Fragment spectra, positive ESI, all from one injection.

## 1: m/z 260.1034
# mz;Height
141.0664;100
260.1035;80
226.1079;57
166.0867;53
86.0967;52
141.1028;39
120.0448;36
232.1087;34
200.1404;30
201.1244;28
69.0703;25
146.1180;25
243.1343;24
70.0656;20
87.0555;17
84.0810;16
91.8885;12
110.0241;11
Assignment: The ion is C13H14N3O3+. Another ion of the same compound would help confirm this. (p = 0.96). Retention 1.8 min.
Assigned peaks: 69.0703: C5H9+ | 70.0656: C4H8N+ | 84.0810: C5H10N+ | 87.0555: C3H7N2O+ | 110.0241: C5H4NO2+ | 120.0448: C7H6NO+ | 141.0664: C6H9N2O2+ | 166.0867: C9H12NO2+ loss of C4H2N2O | 232.1087: C12H14N3O2+ loss of CO | 260.1035: C13H14N3O3+ (precursor)

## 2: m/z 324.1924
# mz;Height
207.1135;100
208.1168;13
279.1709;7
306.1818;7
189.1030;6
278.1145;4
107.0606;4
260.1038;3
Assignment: Tentative composition C16H26N3O4+. (p = 0.79). Retention 1.9 min.
Assigned peaks: 189.1030: C11H13N2O+ | 207.1135: C11H15N2O2+ | 279.1709: C15H23N2O3+ loss of CH3NO | 306.1818: C16H24N3O3+ loss of H2O

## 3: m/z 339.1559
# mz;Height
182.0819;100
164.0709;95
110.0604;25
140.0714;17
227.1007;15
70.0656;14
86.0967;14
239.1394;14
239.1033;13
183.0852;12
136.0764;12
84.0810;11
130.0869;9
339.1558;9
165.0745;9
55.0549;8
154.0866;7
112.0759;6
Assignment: Formula only (level 4): C16H22N2O6, [M+H]+. Retention 2.0 min.
Assigned peaks: 55.0549: C4H7+ | 70.0656: C4H8N+ | 84.0810: C5H10N+ | 86.0967: C5H12N+ | 110.0604: C6H8NO+ | 112.0759: C6H10NO+ | 130.0869: C6H12NO2+ | 136.0764: C8H10NO+ | 140.0714: C7H10NO2+ | 154.0866: C8H12NO2+ | 164.0709: C9H10NO2+ | 182.0819: C9H12NO3+ | 239.1033: C11H15N2O4+ | 239.1394: C12H19N2O3+ | 339.1558: C16H23N2O6+ (precursor)

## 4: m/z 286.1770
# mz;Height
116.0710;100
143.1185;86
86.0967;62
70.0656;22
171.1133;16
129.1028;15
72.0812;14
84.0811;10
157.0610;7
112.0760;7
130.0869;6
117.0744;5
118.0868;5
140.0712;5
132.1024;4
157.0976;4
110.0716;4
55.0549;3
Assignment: C13H24N3O4+; most likely C13H23N3O4 as [M+H]+. No structure assigned. Class: Carboxylic acids and derivatives. (p = 0.95). Retention 2.1 min.
Assigned peaks: 70.0656: C4H8N+ | 72.0812: C4H10N+ | 84.0811: C5H10N+ | 86.0967: C5H12N+ | 112.0760: C6H10NO+ | 116.0710: C5H10NO2+ | 118.0868: C5H12NO2+ | 129.1028: C6H13N2O+ | 130.0869: C6H12NO2+ | 140.0712: C7H10NO2+ | 143.1185: C7H15N2O+ | 157.0610: C6H9N2O3+ | 171.1133: C8H15N2O2+
Structure candidates for C13H23N3O4 [M+H]+, most likely first: 0.51 Ala-Val-Pro, CC(N)C(=O)NC(C(=O)N1CCCC1C(=O)O)C(C)C | 0.04 Val-Ala-Pro, CC(NC(=O)C(N)C(C)C)C(=O)N1CCCC1C(=O)O | 0.04 CC(C)CC(N)C(=O)NCC(=O)N1CCCC1C(=O)O | 0.41 not listed

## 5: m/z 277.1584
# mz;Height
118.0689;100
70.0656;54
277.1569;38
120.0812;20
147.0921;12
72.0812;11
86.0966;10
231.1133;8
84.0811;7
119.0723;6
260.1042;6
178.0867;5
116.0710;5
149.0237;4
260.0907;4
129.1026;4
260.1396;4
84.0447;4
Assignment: The ion is C12H25N2O3S+. (p = 1.00). Retention 2.1 min.
Assigned peaks: 70.0656: C4H8N+ | 72.0812: C4H10N+ | 84.0811: C5H10N+ | 86.0966: C5H12N+ | 116.0710: C5H10NO2+ | 118.0689: C5H12NS+ | 120.0812: C8H10N+ | 129.1026: C6H13N2O+ | 147.0921: C9H11N2+ | 277.1569: C12H25N2O3S+ (precursor)

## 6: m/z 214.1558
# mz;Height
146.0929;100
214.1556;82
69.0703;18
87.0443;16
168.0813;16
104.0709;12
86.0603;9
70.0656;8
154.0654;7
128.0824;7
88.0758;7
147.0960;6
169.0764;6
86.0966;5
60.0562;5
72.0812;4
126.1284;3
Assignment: C10H20N3O2+; most likely C10H19N3O2 as [M+H]+. No structure assigned. (p = 0.94). Retention 2.1 min.
Assigned peaks: 69.0703: C5H9+ | 70.0656: C4H8N+ | 72.0812: C4H10N+ | 86.0603: C4H8NO+ | 86.0966: C5H12N+ | 87.0443: C4H7O2+ | 88.0758: C4H10NO+ | 104.0709: C4H10NO2+ | 128.0824: C5H10N3O+ loss of C5H10O | 146.0929: C5H12N3O2+ loss of C5H8 | 214.1556: C10H20N3O2+ (precursor)
Structure candidates for C10H19N3O2 [M+H]+, most likely first: 0.21 CC(C)=CCNC(N)=NCCCC(=O)O | 0.10 N-(3-carboxypropyl)-N-(3-methyl-2-butenyl) guanidine, CC(C)=CCN(CCCC(=O)O)C(=N)N | 0.06 CC(C)=CCOC(=O)CCCN=C(N)N (in silico) | 0.63 not listed

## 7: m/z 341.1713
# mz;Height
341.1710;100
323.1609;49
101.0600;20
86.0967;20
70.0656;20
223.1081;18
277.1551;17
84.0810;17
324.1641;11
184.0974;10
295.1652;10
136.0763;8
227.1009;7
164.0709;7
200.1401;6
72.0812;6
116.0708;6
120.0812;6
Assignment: C16H25N2O6+; most likely C16H24N2O6 as [M+H]+. No structure assigned. (p = 0.72). Retention 2.2 min.
Assigned peaks: 70.0656: C4H8N+ | 72.0812: C4H10N+ | 84.0810: C5H10N+ | 86.0967: C5H12N+ | 101.0600: C5H9O2+ | 116.0708: C5H10NO2+ | 120.0812: C8H10N+ | 136.0763: C8H10NO+ | 164.0709: C9H10NO2+ | 184.0974: C9H14NO3+ | 223.1081: C11H15N2O3+ | 277.1551: C15H21N2O3+ loss of CH2O2 + H2O | 323.1609: C16H23N2O5+ loss of H2O | 341.1710: C16H25N2O6+ (precursor)
Structure candidates for C16H24N2O6 [M+H]+, most likely first: 0.14 Miridesap, O=C(O)C1CCCN1C(=O)CCCCC(=O)N1CCCC1C(=O)O | 0.03 CC(C)C1C(=O)N2CCCC2C2(O)OC(C(=O)O)(C(C)C)C(=O)N12 | 0.83 not listed

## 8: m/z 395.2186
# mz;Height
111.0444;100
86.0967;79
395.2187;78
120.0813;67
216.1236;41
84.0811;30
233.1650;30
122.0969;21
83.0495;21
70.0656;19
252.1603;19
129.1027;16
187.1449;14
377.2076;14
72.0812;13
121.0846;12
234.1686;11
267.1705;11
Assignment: C20H31N2O6+; most likely C20H30N2O6 as [M+H]+. No structure assigned. (p = 0.93). Retention 2.2 min.
Assigned peaks: 70.0656: C4H8N+ | 72.0812: C4H10N+ | 83.0495: C5H7O+ | 84.0811: C5H10N+ | 86.0967: C5H12N+ | 111.0444: C6H7O2+ | 120.0813: C8H10N+ | 122.0969: C8H12N+ | 129.1027: C6H13N2O+ | 187.1449: C9H19N2O2+ | 216.1236: C10H18NO4+ | 233.1650: C14H21N2O+ | 252.1603: C14H22NO3+ | 267.1705: C14H23N2O3+ | 377.2076: C20H29N2O5+ loss of H2O | 395.2187: C20H31N2O6+ (precursor)

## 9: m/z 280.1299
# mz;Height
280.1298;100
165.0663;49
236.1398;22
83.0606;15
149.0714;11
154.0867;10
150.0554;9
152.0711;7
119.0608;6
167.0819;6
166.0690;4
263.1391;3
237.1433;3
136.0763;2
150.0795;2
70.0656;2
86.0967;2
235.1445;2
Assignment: Level 4: C13H17N3O4 | [M+H]+. Retention 2.2 min.
Assigned peaks: 70.0656: C4H8N+ | 83.0606: C4H7N2+ | 119.0608: C7H7N2+ | 136.0763: C8H10NO+ | 149.0714: C8H9N2O+ | 150.0554: C8H8NO2+ | 152.0711: C8H10NO2+ | 154.0867: C8H12NO2+ | 165.0663: C8H9N2O2+ | 167.0819: C8H11N2O2+ | 236.1398: C12H18N3O2+ loss of CO2 | 280.1298: C13H18N3O4+ (precursor)

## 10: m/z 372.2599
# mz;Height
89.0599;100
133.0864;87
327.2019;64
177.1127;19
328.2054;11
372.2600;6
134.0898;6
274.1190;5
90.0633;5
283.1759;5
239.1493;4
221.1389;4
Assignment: C16H38NO8+; most likely C16H34O8 as [M+NH4]+. No structure assigned. Class: Organooxygen compounds. (p = 0.94). Retention 2.2 min.
Assigned peaks: 89.0599: C4H9O2+ | 133.0864: C6H13O3+ | 177.1127: C8H17O4+ | 239.1493: C10H23O6+ | 283.1759: C12H27O7+ loss of C4H11NO | 327.2019: C14H31O8+ loss of C2H7N | 372.2600: C16H38NO8+ (precursor)
Structure candidates for C16H34O8 [M+NH4]+, most likely first: 0.20 CCOCCOCCOCCOCCOCCOCCOCCO | 0.80 not listed

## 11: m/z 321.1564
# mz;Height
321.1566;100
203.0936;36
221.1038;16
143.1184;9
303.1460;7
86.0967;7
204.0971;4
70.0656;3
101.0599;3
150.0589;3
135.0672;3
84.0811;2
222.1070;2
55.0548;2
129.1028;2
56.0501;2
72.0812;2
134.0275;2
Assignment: Level 4: C15H20N4O4 | [M+H]+. Retention 2.2 min.
Assigned peaks: 55.0548: C4H7+ | 56.0501: C3H6N+ | 70.0656: C4H8N+ | 72.0812: C4H10N+ | 84.0811: C5H10N+ | 86.0967: C5H12N+ | 101.0599: C5H9O2+ | 129.1028: C6H13N2O+ | 135.0672: C6H7N4+ | 143.1184: C7H15N2O+ | 203.0936: C10H11N4O+ | 221.1038: C10H13N4O2+ | 303.1460: C15H19N4O3+ loss of H2O | 321.1566: C15H21N4O4+ (precursor)

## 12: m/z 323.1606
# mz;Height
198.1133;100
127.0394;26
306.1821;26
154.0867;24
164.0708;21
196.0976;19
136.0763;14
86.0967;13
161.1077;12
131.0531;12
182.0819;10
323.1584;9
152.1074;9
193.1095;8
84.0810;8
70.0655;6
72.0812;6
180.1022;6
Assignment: Tentative composition C16H23N2O5+. (p = 0.86). Retention 2.3 min.
Assigned peaks: 70.0655: C4H8N+ | 72.0812: C4H10N+ | 84.0810: C5H10N+ | 86.0967: C5H12N+ | 127.0394: C6H7O3+ | 136.0763: C8H10NO+ | 152.1074: C9H14NO+ | 154.0867: C8H12NO2+ | 161.1077: C10H13N2+ | 164.0708: C9H10NO2+ | 180.1022: C10H14NO2+ | 182.0819: C9H12NO3+ | 196.0976: C10H14NO3+ | 198.1133: C10H16NO3+ | 323.1584: C16H23N2O5+ (precursor)

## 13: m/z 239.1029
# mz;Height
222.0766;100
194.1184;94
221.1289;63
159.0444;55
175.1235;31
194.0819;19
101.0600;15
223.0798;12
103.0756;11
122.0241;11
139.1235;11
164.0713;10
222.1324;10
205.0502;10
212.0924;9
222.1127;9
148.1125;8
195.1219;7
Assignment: The ion is C11H15N2O4+. (p = 0.98). Retention 2.3 min.
Assigned peaks: 101.0600: C5H9O2+ | 103.0756: C5H11O2+ | 122.0241: C6H4NO2+ | 139.1235: C8H15N2+ loss of C3O4 | 148.1125: C10H14N+ loss of CHNO4 | 159.0444: C10H7O2+ loss of CH8N2O2 | 164.0713: C9H10NO2+ loss of C2H5NO2 | 194.0819: C10H12NO3+ loss of CH3NO | 212.0924: C10H14NO4+ loss of HCN | 222.0766: C11H12NO4+ loss of NH3

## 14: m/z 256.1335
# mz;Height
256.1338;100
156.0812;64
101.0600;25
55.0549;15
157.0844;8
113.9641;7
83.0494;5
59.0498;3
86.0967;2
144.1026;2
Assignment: C16H18NO2+; most likely C16H18NO2 as [M]+. No structure assigned. Class: Pyridines and derivatives. (p = 0.91). Retention 2.4 min.
Assigned peaks: 55.0549: C4H7+ | 59.0498: C3H7O+ | 83.0494: C5H7O+ | 101.0600: C5H9O2+ | 156.0812: C11H10N+ | 256.1338: C16H18NO2+ (precursor)
Structure candidates for C16H18NO2 [M]+, most likely first: 0.18 O=C(O)CCCC[n+]1ccc(-c2ccccc2)cc1 (in silico) | 0.03 O=C(O)CCCC[n+]1cccc(-c2ccccc2)c1 (in silico) | 0.79 not listed

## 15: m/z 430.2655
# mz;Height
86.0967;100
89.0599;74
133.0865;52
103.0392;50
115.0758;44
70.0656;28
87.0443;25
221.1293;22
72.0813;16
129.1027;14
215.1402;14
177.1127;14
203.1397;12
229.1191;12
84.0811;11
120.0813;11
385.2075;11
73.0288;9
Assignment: The ion is C18H40NO10+. (p = 0.96). Retention 2.4 min.
Assigned peaks: 73.0288: C3H5O2+ | 87.0443: C4H7O2+ | 89.0599: C4H9O2+ | 103.0392: C4H7O3+ | 115.0758: C6H11O2+ | 133.0865: C6H13O3+ | 177.1127: C8H17O4+ | 385.2075: C16H33O10+ loss of C2H7N

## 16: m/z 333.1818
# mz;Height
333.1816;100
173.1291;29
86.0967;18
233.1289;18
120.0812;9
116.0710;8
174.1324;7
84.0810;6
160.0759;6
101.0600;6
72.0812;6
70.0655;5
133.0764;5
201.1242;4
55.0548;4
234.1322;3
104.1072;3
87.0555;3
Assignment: Formula C18H24N2O4 ([M+H]+), rings plus double bonds: 8. No structure assigned. Retention 2.5 min.
Assigned peaks: 55.0548: C4H7+ | 70.0655: C4H8N+ | 72.0812: C4H10N+ | 84.0810: C5H10N+ | 86.0967: C5H12N+ | 87.0555: C3H7N2O+ | 101.0600: C5H9O2+ | 104.1072: C5H14NO+ | 116.0710: C5H10NO2+ | 120.0812: C8H10N+ | 133.0764: C8H9N2+ | 160.0759: C10H10NO+ | 173.1291: C8H17N2O2+ | 201.1242: C9H17N2O3+ | 233.1289: C13H17N2O2+ | 333.1816: C18H25N2O4+ (precursor)

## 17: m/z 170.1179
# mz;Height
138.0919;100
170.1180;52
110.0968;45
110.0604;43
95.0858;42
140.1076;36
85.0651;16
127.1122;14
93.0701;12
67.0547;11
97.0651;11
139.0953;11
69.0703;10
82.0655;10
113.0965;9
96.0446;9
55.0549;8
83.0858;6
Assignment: The ion is C9H16NO2+. (p = 1.00). Retention 2.5 min.
Assigned peaks: 55.0549: C4H7+ | 67.0547: C5H7+ | 69.0703: C5H9+ | 82.0655: C5H8N+ loss of C4H8O2 | 83.0858: C6H11+ loss of C3H5NO2 | 85.0651: C5H9O+ loss of C4H7NO | 93.0701: C7H9+ loss of C2H7NO2 | 95.0858: C7H11+ loss of C2H5NO2 | 96.0446: C5H6NO+ loss of C4H10O | 97.0651: C6H9O+ loss of C3H7NO | 110.0604: C6H8NO+ loss of C3H8O | 110.0968: C7H12N+ loss of C2H4O2 | 113.0965: C7H13O+ loss of C2H3NO | 127.1122: C8H15O+ loss of HNCO | 138.0919: C8H12NO+ loss of CH4O | 140.1076: C8H14NO+ loss of CH2O | 170.1180: C9H16NO2+ (precursor)

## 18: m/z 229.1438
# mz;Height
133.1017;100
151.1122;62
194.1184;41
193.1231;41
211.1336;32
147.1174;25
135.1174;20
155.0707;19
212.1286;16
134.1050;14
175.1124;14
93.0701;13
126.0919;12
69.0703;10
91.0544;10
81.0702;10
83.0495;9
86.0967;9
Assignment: C12H21O4+; most likely C12H20O4 as [M+H]+. No structure assigned. (p = 0.91). Retention 2.6 min.
Assigned peaks: 69.0703: C5H9+ | 81.0702: C6H9+ | 83.0495: C5H7O+ | 91.0544: C7H7+ | 93.0701: C7H9+ | 133.1017: C10H13+ loss of C2H8O4 | 135.1174: C10H15+ loss of C2H6O4 | 147.1174: C11H15+ loss of CH6O4 | 151.1122: C10H15O+ loss of C2H6O3 | 155.0707: C8H11O3+ loss of C4H10O | 175.1124: C12H15O+ loss of 3 H2O | 193.1231: C12H17O2+ loss of 2 H2O | 211.1336: C12H19O3+ loss of H2O
Structure candidates for C12H20O4 [M+H]+, most likely first: 0.09 11-hydroxy-9,10-dihydrojasmonic acid, CC(O)CCCC1C(=O)CCC1CC(=O)O | 0.06 12-hydroxy-9,10-dihydrojasmonic acid, O=C(O)CC1CCC(=O)C1CCCCCO | 0.03 CCC(O)CCC1C(=O)CCC1CC(=O)O (in silico) | 0.82 not listed

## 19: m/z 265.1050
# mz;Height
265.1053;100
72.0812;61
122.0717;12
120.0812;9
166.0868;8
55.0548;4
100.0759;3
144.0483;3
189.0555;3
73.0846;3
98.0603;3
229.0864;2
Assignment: Formula C10H12N6O3 ([M+H]+), rings plus double bonds: 8. No structure assigned. Retention 2.7 min.
Assigned peaks: 55.0548: C4H7+ | 72.0812: C4H10N+ | 98.0603: C5H8NO+ | 100.0759: C5H10NO+ | 122.0717: C6H8N3+ | 265.1053: C10H13N6O3+ (precursor)

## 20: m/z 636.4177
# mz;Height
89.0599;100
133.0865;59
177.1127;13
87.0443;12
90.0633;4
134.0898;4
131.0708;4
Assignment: C28H62NO14+; most likely C28H58O14 as [M+NH4]+. No structure assigned. Class: Organooxygen compounds. (p = 0.94). Retention 2.8 min.
Assigned peaks: 87.0443: C4H7O2+ | 89.0599: C4H9O2+ | 133.0865: C6H13O3+ | 177.1127: C8H17O4+
Structure candidates for C28H58O14 [M+NH4]+, most likely first: 0.19 CCOCCOCCOCCOCCOCCOCCOCCOCCOCCOCCOCCOCCOCCO | 0.13 OCCOCCOCCOCCOCCOCCOCCCCOCCOCCOCCOCCOCCOCCO (in silico) | 0.68 not listed

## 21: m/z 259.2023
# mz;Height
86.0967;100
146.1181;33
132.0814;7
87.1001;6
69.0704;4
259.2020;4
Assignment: C13H27N2O3+; most likely C13H26N2O3 as [M+H]+. No structure assigned. Class: Carboxylic acids and derivatives. (p = 1.00). Retention 2.9 min.
Assigned peaks: 69.0704: C5H9+ | 86.0967: C5H12N+ | 132.0814: C9H10N+ | 146.1181: C7H16NO2+ | 259.2020: C13H27N2O3+ (precursor)

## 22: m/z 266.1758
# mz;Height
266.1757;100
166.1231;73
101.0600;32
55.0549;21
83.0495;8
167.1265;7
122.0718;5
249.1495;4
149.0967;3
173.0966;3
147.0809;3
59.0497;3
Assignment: The ion is C15H24NO3+. (p = 0.98). Retention 3.0 min.
Assigned peaks: 55.0549: C4H7+ | 83.0495: C5H7O+ | 101.0600: C5H9O2+ | 149.0967: C10H13O+ | 166.1231: C10H16NO+ | 173.0966: C12H13O+ loss of C3H11NO2 | 249.1495: C15H21O3+ loss of NH3 | 266.1757: C15H24NO3+ (precursor)

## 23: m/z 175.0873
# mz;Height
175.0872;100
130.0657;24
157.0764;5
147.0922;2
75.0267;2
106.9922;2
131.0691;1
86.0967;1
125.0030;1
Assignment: C10H11N2O+; most likely C10H10N2O as [M+H]+. No structure assigned. (p = 0.95). Retention 3.1 min.
Assigned peaks: 130.0657: C9H8N+ loss of CH3NO | 147.0922: C9H11N2+ loss of CO | 157.0764: C10H9N2+ loss of H2O | 175.0872: C10H11N2O+ (precursor)
Structure candidates for C10H10N2O [M+H]+, most likely first: 0.16 2-amino-1-(1H-indol-3-yl)ethanone, NCC(=O)c1c[nH]c2ccccc12 | 0.84 not listed

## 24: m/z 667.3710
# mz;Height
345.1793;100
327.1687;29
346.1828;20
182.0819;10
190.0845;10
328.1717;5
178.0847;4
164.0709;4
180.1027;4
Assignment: Not annotated. Retention 3.1 min.

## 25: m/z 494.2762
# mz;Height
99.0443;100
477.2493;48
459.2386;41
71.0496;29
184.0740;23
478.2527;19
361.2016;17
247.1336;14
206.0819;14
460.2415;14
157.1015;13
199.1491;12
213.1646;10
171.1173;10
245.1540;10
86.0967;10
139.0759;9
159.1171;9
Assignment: C26H40NO8+; most likely C26H36O8 as [M+NH4]+. No structure assigned. (p = 0.97). Retention 3.2 min.
Assigned peaks: 71.0496: C4H7O+ | 99.0443: C5H7O2+ | 139.0759: C8H11O2+ | 157.1015: C12H13+ | 159.1171: C12H15+ | 171.1173: C13H15+ | 184.0740: C9H12O4+• | 199.1491: C15H19+ | 206.0819: C11H12NO3+ | 213.1646: C16H21+ | 245.1540: C16H21O2+ | 247.1336: C15H19O3+ | 361.2016: C21H29O5+ | 459.2386: C26H35O7+ loss of H2O + NH3 | 477.2493: C26H37O8+ loss of NH3

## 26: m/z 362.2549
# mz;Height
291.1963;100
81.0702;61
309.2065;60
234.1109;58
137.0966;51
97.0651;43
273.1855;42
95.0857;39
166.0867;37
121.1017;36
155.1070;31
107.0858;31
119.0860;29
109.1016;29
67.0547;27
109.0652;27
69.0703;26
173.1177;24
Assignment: The ion is C18H36NO6+. (p = 1.00). Retention 3.2 min.
Assigned peaks: 67.0547: C5H7+ | 69.0703: C5H9+ | 81.0702: C6H9+ | 95.0857: C7H11+ | 97.0651: C6H9O+ | 107.0858: C8H11+ | 109.0652: C7H9O+ | 109.1016: C8H13+ | 119.0860: C9H11+ | 121.1017: C9H13+ | 137.0966: C9H13O+ | 155.1070: C9H15O2+ | 166.0867: C9H12NO2+ | 173.1177: C9H17O3+ | 273.1855: C18H25O2+ loss of H11NO4 | 291.1963: C18H27O3+ loss of H9NO3 | 309.2065: C18H29O4+ loss of 2 H2O + NH3

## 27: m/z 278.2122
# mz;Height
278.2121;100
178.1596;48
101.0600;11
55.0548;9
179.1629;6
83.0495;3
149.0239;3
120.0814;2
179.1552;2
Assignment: The ion is C17H28NO2+. (p = 1.00). Retention 3.2 min.
Assigned peaks: 55.0548: C4H7+ | 83.0495: C5H7O+ | 101.0600: C5H9O2+ | 120.0814: C8H10N+ | 178.1596: C12H20N+ | 278.2121: C17H28NO2+ (precursor)

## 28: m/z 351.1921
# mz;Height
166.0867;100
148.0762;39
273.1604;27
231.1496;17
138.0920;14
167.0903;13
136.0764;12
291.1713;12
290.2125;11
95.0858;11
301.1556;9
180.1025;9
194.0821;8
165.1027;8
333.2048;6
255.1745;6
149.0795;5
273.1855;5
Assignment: Tentative composition C18H27N2O5+. (p = 0.64). Retention 3.2 min.
Assigned peaks: 95.0858: C7H11+ | 136.0764: C8H10NO+ | 138.0920: C8H12NO+ | 148.0762: C9H10NO+ | 165.1027: C9H13N2O+ | 166.0867: C9H12NO2+ | 180.1025: C10H14NO2+ | 194.0821: C10H12NO3+ | 231.1496: C14H19N2O+ | 273.1604: C16H21N2O2+ loss of C2H6O3 | 291.1713: C16H23N2O3+ loss of C2H4O2 | 301.1556: C17H21N2O3+ loss of CH6O2

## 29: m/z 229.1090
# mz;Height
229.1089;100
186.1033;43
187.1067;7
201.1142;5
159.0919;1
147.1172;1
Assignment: C12H13N4O+; most likely C12H12N4O as [M+H]+. No structure assigned. (p = 0.72). Retention 3.2 min.
Assigned peaks: 186.1033: C11H12N3+ loss of HNCO | 201.1142: C11H13N4+ loss of CO | 229.1089: C12H13N4O+ (precursor)
Structure candidates for C12H12N4O [M+H]+, most likely first: 0.39 CC1(C)CC2(C)OC(=N)C1(C#N)C2(C#N)C#N | 0.61 not listed

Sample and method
Species: Homo sapiens
Mass spectrometer: Q Exactive
Preparation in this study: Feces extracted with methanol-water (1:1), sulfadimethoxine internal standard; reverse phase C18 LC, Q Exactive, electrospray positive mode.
Sample metadata: extract: methanol-water (1:1); material: feces; method: Q Exactive, C18 reverse phase, positive mode; material form: aqueous; treatment: vegan diet
Study: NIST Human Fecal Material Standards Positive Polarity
